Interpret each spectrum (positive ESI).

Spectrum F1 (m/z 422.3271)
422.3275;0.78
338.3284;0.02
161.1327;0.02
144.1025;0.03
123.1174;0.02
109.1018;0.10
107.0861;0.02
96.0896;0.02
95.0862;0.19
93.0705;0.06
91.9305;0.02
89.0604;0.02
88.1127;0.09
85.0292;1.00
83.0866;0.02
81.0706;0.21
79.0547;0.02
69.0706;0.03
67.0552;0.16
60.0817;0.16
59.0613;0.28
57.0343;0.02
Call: The ion is C25H44NO4+. Class: Fatty Acyls. Eluted at 2.8 min.
Annotated peaks: m/z 60.0817 C3H10N+; m/z 67.0552 C5H7+; m/z 81.0706 C6H9+; m/z 85.0292 C4H5O2+; m/z 88.1127 C5H14N+; m/z 93.0705 C7H9+; m/z 95.0862 C7H11+; m/z 109.1018 C8H13+; m/z 422.3275 C25H44NO4+ precursor

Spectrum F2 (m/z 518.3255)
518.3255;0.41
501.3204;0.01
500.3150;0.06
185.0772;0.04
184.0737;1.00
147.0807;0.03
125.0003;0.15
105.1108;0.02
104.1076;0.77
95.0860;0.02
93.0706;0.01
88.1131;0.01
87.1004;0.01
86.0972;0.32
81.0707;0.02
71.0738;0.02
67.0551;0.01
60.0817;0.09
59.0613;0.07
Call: Level 3: LPC 18:3 | C26H48NO7P | [M+H]+. The chain is known only by its carbons and double bonds. Eluted at 2.8 min.
Annotated peaks: m/z 60.0817 C3H10N+; m/z 86.0972 C5H12N+; m/z 104.1076 C5H14NO+; m/z 125.0003 C2H6O4P+; m/z 500.3150 C26H47NO6P+ loss of H2O; m/z 518.3255 C26H49NO7P+ precursor

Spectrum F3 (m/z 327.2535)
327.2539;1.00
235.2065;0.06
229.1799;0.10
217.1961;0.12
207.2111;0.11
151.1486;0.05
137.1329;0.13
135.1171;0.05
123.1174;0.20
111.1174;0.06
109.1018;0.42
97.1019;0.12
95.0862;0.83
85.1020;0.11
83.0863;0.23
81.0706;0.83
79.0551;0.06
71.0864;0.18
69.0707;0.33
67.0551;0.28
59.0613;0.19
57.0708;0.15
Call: Ion C19H35O4+, likely [M+H]+ of C19H34O4; structure open. Eluted at 2.8 min.
Annotated peaks: m/z 57.0708 C4H9+; m/z 67.0551 C5H7+; m/z 69.0707 C5H9+; m/z 71.0864 C5H11+; m/z 79.0551 C6H7+; m/z 81.0706 C6H9+; m/z 83.0863 C6H11+; m/z 85.1020 C6H13+; m/z 95.0862 C7H11+; m/z 97.1019 C7H13+; m/z 109.1018 C8H13+; m/z 111.1174 C8H15+; m/z 123.1174 C9H15+; m/z 135.1171 C10H15+; m/z 137.1329 C10H17+; m/z 151.1486 C11H19+; m/z 207.2111 C15H27+; m/z 217.1961 C16H25+; m/z 229.1799 C13H25O3+ loss of C6H10O; m/z 235.2065 C16H27O+ loss of C3H8O3; m/z 327.2539 C19H35O4+ precursor

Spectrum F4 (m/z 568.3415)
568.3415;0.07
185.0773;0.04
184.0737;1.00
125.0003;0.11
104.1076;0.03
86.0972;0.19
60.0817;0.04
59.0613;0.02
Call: [M+H]+ of LPC 22:6, C30H50NO7P (rule-based lipid annotation). The chain is known only by its carbons and double bonds. Eluted at 2.8 min.
Annotated peaks: m/z 86.0972 C5H12N+; m/z 125.0003 C2H6O4P+; m/z 568.3415 C30H51NO7P+ precursor

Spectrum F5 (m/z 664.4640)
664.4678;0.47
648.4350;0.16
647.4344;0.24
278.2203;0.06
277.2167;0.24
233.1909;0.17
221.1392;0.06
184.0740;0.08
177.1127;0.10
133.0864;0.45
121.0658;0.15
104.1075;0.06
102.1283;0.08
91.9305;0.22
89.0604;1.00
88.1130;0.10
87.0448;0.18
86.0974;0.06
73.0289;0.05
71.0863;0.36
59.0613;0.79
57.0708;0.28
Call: Ion C34H66NO11+, likely [M+NH4]+ of C34H62O11; structure open. Eluted at 2.8 min.
Annotated peaks: m/z 57.0708 C4H9+; m/z 71.0863 C5H11+; m/z 73.0289 C3H5O2+; m/z 87.0448 C4H7O2+; m/z 89.0604 C4H9O2+; m/z 121.0658 C8H9O+; m/z 133.0864 C6H13O3+; m/z 177.1127 C8H17O4+; m/z 221.1392 C10H21O5+; m/z 233.1909 C16H25O+; m/z 277.2167 C18H29O2+; m/z 648.4350 C33H62NO11+ loss of CH4; m/z 664.4678 C34H66NO11+ precursor
Candidates for C34H62O11 [M+NH4]+, with the chance of each: Oxtoxynol-10, CC(C)(C)CC(C)(C)c1ccc(OCCOCCOCCOCCOCCOCCOCCOCCOCCOCCO)cc1 0.47; CCCCCCCCc1ccc(OCCOCCOCCOCCOCCOCCOCCOCCOCCOCCO)cc1 0.12; CCCCCC(C)(C)c1ccc(OCCOCCOCCOCCOCCOCCOCCOCCOCCOCCO)cc1 0.04; not listed 0.37

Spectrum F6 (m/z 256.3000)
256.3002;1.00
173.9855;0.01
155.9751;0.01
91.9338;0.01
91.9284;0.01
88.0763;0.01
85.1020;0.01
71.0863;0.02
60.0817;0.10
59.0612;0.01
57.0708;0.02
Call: The ion is C17H38N+. Class: Organonitrogen compounds. Eluted at 2.9 min.
Annotated peaks: m/z 57.0708 C4H9+; m/z 60.0817 C3H10N+; m/z 71.0863 C5H11+; m/z 85.1020 C6H13+; m/z 256.3002 C17H38N+ precursor

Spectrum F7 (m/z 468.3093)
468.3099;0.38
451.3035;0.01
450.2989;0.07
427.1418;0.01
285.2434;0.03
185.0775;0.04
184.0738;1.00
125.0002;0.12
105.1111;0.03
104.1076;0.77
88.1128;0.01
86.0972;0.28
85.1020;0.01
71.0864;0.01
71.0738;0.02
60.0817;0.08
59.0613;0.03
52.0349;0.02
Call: Lipid: LPC 14:0 (C22H46NO7P, [M+H]+). The spectrum gives chain length, not branching or attachment site. Eluted at 2.9 min.
Annotated peaks: m/z 60.0817 C3H10N+; m/z 86.0972 C5H12N+; m/z 104.1076 C5H14NO+; m/z 125.0002 C2H6O4P+; m/z 450.2989 C22H45NO6P+ loss of H2O; m/z 468.3099 C22H47NO7P+ precursor

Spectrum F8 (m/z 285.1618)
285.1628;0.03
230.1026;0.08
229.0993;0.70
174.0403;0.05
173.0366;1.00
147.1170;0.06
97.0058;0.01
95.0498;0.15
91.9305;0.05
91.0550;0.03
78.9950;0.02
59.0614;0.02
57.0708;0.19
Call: Ion C15H26O3P+, likely [M+H]+ of C15H25O3P; structure open. Class: Benzene and substituted derivatives. Eluted at 2.9 min.
Annotated peaks: m/z 57.0708 C4H9+; m/z 147.1170 C11H15+; m/z 173.0366 C7H10O3P+; m/z 229.0993 C11H18O3P+ loss of C4H8; m/z 285.1628 C15H26O3P+ precursor
Candidates for C15H25O3P [M+H]+, with the chance of each: (2,4-ditert-butylphenoxy)-methylphosphinic acid, CC(C)(C)c1ccc(OP(C)(=O)O)c(C(C)(C)C)c1 0.32; (2,4-ditert-butylphenyl) methyl hydrogen phosphite, COP(O)Oc1ccc(C(C)(C)C)cc1C(C)(C)C 0.18; not listed 0.50

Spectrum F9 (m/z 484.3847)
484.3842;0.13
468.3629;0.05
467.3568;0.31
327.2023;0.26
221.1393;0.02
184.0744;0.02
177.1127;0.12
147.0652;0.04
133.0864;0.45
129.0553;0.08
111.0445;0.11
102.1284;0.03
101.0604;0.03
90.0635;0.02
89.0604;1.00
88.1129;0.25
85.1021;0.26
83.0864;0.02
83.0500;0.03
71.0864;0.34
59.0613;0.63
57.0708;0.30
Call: The ion is C24H54NO8+. Class: Organooxygen compounds. Eluted at 2.9 min.
Annotated peaks: m/z 57.0708 C4H9+; m/z 71.0864 C5H11+; m/z 85.1021 C6H13+; m/z 89.0604 C4H9O2+; m/z 111.0445 C6H7O2+; m/z 129.0553 C6H9O3+; m/z 133.0864 C6H13O3+; m/z 147.0652 C6H11O4+; m/z 177.1127 C8H17O4+; m/z 327.2023 C14H31O8+; m/z 484.3842 C24H54NO8+ precursor

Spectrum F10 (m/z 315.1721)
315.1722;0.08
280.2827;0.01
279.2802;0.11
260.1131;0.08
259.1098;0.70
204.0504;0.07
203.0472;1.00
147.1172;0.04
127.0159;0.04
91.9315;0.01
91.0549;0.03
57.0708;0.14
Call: Ion C16H28O4P+, likely [M+H]+ of C16H27O4P; structure open. Class: Organic phosphoric acids and derivatives. Eluted at 3.0 min.
Annotated peaks: m/z 57.0708 C4H9+; m/z 127.0159 C2H8O4P+; m/z 147.1172 C11H15+; m/z 203.0472 C8H12O4P+; m/z 259.1098 C12H20O4P+ loss of C4H8; m/z 315.1722 C16H28O4P+ precursor
Candidates for C16H27O4P [M+H]+, with the chance of each: COP(=O)(OC)Oc1ccc(C(C)(C)C)cc1C(C)(C)C (in silico) 0.19; not listed 0.81

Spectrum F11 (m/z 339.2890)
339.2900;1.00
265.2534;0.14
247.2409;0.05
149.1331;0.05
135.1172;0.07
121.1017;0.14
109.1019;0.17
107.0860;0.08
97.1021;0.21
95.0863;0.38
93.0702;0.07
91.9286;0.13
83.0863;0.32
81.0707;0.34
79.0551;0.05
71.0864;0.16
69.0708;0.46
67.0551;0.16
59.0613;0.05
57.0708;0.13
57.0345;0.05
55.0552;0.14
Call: The ion is C21H39O3+. Class: Glycerolipids. Eluted at 3.0 min.
Annotated peaks: m/z 55.0552 C4H7+; m/z 57.0345 C3H5O+; m/z 57.0708 C4H9+; m/z 67.0551 C5H7+; m/z 69.0708 C5H9+; m/z 71.0864 C5H11+; m/z 79.0551 C6H7+; m/z 81.0707 C6H9+; m/z 83.0863 C6H11+; m/z 93.0702 C7H9+; m/z 95.0863 C7H11+; m/z 97.1021 C7H13+; m/z 107.0860 C8H11+; m/z 109.1019 C8H13+; m/z 121.1017 C9H13+; m/z 135.1172 C10H15+; m/z 149.1331 C11H17+; m/z 265.2534 C18H33O+ loss of C3H6O2; m/z 339.2900 C21H39O3+ precursor

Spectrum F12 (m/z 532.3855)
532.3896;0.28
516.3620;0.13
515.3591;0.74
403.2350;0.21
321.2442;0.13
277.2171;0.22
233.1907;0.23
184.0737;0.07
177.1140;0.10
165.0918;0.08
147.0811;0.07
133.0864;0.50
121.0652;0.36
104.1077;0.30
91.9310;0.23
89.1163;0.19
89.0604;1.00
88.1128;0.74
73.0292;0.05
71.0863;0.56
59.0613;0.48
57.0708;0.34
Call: The ion is C28H54NO8+. Class: Benzene and substituted derivatives. Eluted at 3.0 min.
Annotated peaks: m/z 57.0708 C4H9+; m/z 71.0863 C5H11+; m/z 73.0292 C3H5O2+; m/z 121.0652 C8H9O+; m/z 147.0811 C10H11O+; m/z 165.0918 C10H13O2+; m/z 233.1907 C16H25O+; m/z 277.2171 C18H29O2+; m/z 403.2350 C20H35O8+; m/z 515.3591 C28H51O8+ loss of NH3; m/z 532.3896 C28H54NO8+ precursor

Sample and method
Sample origin: Homo sapiens
Instrument: Q-Exactive
Preparation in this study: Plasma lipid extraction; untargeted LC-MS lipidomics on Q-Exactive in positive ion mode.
Material: plasma
Clinical group: normal control
Method: positive mode LC-MS, Q-Exactive
Project: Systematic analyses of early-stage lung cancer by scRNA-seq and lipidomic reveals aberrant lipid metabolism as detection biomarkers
